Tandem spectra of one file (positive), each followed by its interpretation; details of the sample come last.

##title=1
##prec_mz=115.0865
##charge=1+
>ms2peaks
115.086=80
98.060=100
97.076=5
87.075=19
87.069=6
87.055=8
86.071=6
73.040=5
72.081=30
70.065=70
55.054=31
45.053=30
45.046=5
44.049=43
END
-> Ion formula C5H11N2O+; adduct and structure open. Estimated probability 1.00. CE 30.
Peaks:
  44.049: C2H6N+ (loss of C3H5NO)
  55.054: C4H7+ (loss of CH4N2O)
  70.065: C4H8N+ (loss of CH3NO)
  72.081: C4H10N+ (loss of HNCO)
  73.040: C2H5N2O+ (loss of C3H6)
  87.055: C3H7N2O+ (loss of C2H4)
  97.076: C5H9N2+ (loss of H2O)
  98.060: C5H8NO+ (loss of NH3)
  115.086: C5H11N2O+ precursor

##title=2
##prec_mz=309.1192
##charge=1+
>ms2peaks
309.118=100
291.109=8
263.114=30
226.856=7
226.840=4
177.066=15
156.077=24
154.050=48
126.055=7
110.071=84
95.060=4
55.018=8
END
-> Ion C13H17N4O5+, likely [M+H]+ of C13H16N4O5; structure open. Estimated probability 0.92. CE 30.
Possible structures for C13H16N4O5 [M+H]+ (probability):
  0.18 O=C(CCN1C(=O)CCC1=O)NC(Cc1cnc[nH]1)C(=O)O (in silico)
  0.82 other
Peaks:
  55.018: C3H3O+
  95.060: C5H7N2+
  110.071: C5H8N3+
  126.055: C6H8NO2+
  154.050: C7H8NO3+
  156.077: C6H10N3O2+
  177.066: C9H9N2O2+
  263.114: C12H15N4O3+ (loss of CH2O2)
  291.109: C13H15N4O4+ (loss of H2O)
  309.118: C13H17N4O5+ precursor

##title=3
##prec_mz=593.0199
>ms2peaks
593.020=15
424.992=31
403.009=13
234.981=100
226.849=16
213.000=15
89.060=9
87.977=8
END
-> Not annotated. CE 30.

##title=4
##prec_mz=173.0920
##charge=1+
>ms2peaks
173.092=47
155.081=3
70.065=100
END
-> Ion C7H13N2O3+, likely [M+H]+ of C7H12N2O3; structure open. Class: Carboxylic acids and derivatives. Estimated probability 0.98. CE 30.
Possible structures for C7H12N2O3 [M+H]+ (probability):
  0.30 Glycyl-L-proline, NCC(=O)N1CCCC1C(=O)O
  0.04 H-pro-gly-oh, O=C(O)CNC(=O)C1CCCN1
  0.66 other
Peaks:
  70.065: C4H8N+
  173.092: C7H13N2O3+ precursor

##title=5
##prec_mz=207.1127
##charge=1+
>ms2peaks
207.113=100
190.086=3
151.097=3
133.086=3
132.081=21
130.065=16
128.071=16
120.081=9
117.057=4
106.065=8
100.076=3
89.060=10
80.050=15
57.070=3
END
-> Ion C11H15N2O2+, likely [M+H]+ of C11H14N2O2; structure open. Estimated probability 0.93. CE 30.
Possible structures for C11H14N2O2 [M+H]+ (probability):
  0.11 2-[(2S)-2-pyridin-3-ylpyrrolidin-1-yl]acetic acid, O=C(O)CN1CCCC1c1cccnc1
  0.04 1-methyl-5-pyridin-3-ylpyrrolidine-2-carboxylic acid, CN1C(C(=O)O)CCC1c1cccnc1
  0.85 other
Peaks:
  57.070: C4H9+
  80.050: C5H6N+
  100.076: C5H10NO+
  106.065: C7H8N+
  117.057: C8H7N+•
  120.081: C8H10N+ (loss of C3H5NO2)
  128.071: C6H10NO2+ (loss of C5H5N)
  130.065: C9H8N+ (loss of C2H7NO2)
  132.081: C9H10N+ (loss of C2H5NO2)
  190.086: C11H12NO2+ (loss of NH3)
  207.113: C11H15N2O2+ precursor

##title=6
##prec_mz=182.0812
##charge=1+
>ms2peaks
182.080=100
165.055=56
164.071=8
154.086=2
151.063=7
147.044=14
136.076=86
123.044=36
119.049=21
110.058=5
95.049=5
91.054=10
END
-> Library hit: Tyrosine; C9H11NO3; [M+H]+; NC(Cc1ccc(O)cc1)C(=O)O. Compound class: Carboxylic acids and derivatives. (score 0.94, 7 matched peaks). CE 30.
Peaks:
  91.054: C7H7+ (loss of C2H5NO3)
  95.049: C6H7O+ (loss of C3H5NO2)
  119.049: C8H7O+ (loss of CH5NO2)
  123.044: C7H7O2+ (loss of C2H5NO)
  136.076: C8H10NO+ (loss of CH2O2)
  147.044: C9H7O2+ (loss of H2O + NH3)
  165.055: C9H9O3+ (loss of NH3)
  182.080: C9H12NO3+ precursor

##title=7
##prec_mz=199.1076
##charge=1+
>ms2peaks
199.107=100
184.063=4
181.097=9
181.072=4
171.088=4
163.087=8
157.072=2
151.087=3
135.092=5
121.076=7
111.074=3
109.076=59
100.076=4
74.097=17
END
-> Ion formula C9H15N2O3+; adduct and structure open. Estimated probability 0.99. CE 30.
Peaks:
  74.097: C4H12N+
  100.076: C5H10NO+ (loss of C4H5NO2)
  109.076: C6H9N2+ (loss of C3H6O3)
  121.076: C7H9N2+ (loss of C2H6O3)
  135.092: C8H11N2+ (loss of CH2O2 + H2O)
  151.087: C8H11N2O+ (loss of CH4O2)
  163.087: C9H11N2O+ (loss of 2 H2O)
  181.097: C9H13N2O2+ (loss of H2O)
  199.107: C9H15N2O3+ precursor

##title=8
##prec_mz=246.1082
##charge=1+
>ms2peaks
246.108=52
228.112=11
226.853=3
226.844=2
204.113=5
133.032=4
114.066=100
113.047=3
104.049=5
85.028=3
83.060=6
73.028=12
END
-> Ion formula C9H16N3O5+; adduct and structure open. Estimated probability 0.98. CE 30.
Peaks:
  73.028: C3H5O2+
  83.060: C4H7N2+
  104.049: C7H6N+
  114.066: C4H8N3O+
  246.108: C9H16N3O5+ precursor

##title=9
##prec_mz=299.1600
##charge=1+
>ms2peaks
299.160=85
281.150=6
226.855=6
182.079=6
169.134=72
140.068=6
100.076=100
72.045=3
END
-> Best ion formula, uncertain: C14H23N2O5+. Estimated probability 0.63. CE 30.
Peaks:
  100.076: C5H10NO+
  169.134: C9H17N2O+
  281.150: C14H21N2O4+ (loss of H2O)
  299.160: C14H23N2O5+ precursor

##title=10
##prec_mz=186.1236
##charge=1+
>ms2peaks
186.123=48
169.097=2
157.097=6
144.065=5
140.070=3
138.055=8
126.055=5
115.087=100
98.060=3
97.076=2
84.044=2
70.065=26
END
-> Ion C8H16N3O2+, likely [M+H]+ of C8H15N3O2; structure open. Estimated probability 0.73. CE 30.
Possible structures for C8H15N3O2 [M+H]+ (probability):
  0.48 3-amino-N-(2-oxopiperidin-3-yl)propanamide, NCCC(=O)NC1CCCNC1=O
  0.52 other
Peaks:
  70.065: C4H8N+
  115.087: C5H11N2O+ (loss of C3H5NO)
  126.055: C6H8NO2+ (loss of C2H8N2)
  157.097: C7H13N2O2+ (loss of CH3N)
  186.123: C8H16N3O2+ precursor

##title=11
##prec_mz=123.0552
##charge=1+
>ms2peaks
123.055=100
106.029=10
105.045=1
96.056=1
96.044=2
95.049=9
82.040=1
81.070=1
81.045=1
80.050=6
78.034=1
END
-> Ion formula C6H7N2O+; adduct and structure open. Class: Pyridines and derivatives. Estimated probability 1.00. CE 30.
Peaks:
  78.034: C5H4N+ (loss of CH3NO)
  80.050: C5H6N+ (loss of HNCO)
  81.045: C4H5N2+ (loss of C2H2O)
  96.044: C5H6NO+ (loss of HCN)
  105.045: C6H5N2+ (loss of H2O)
  106.029: C6H4NO+ (loss of NH3)
  123.055: C6H7N2O+ precursor

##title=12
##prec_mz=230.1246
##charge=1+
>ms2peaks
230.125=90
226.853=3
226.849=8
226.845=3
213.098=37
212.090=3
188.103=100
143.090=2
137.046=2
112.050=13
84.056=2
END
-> Ion formula C8H16N5O3+; adduct and structure open. Estimated probability 0.95. CE 30.
Peaks:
  112.050: C4H6N3O+
  188.103: C7H14N3O3+ (loss of CH2N2)
  213.098: C8H13N4O3+ (loss of NH3)
  230.125: C8H16N5O3+ precursor
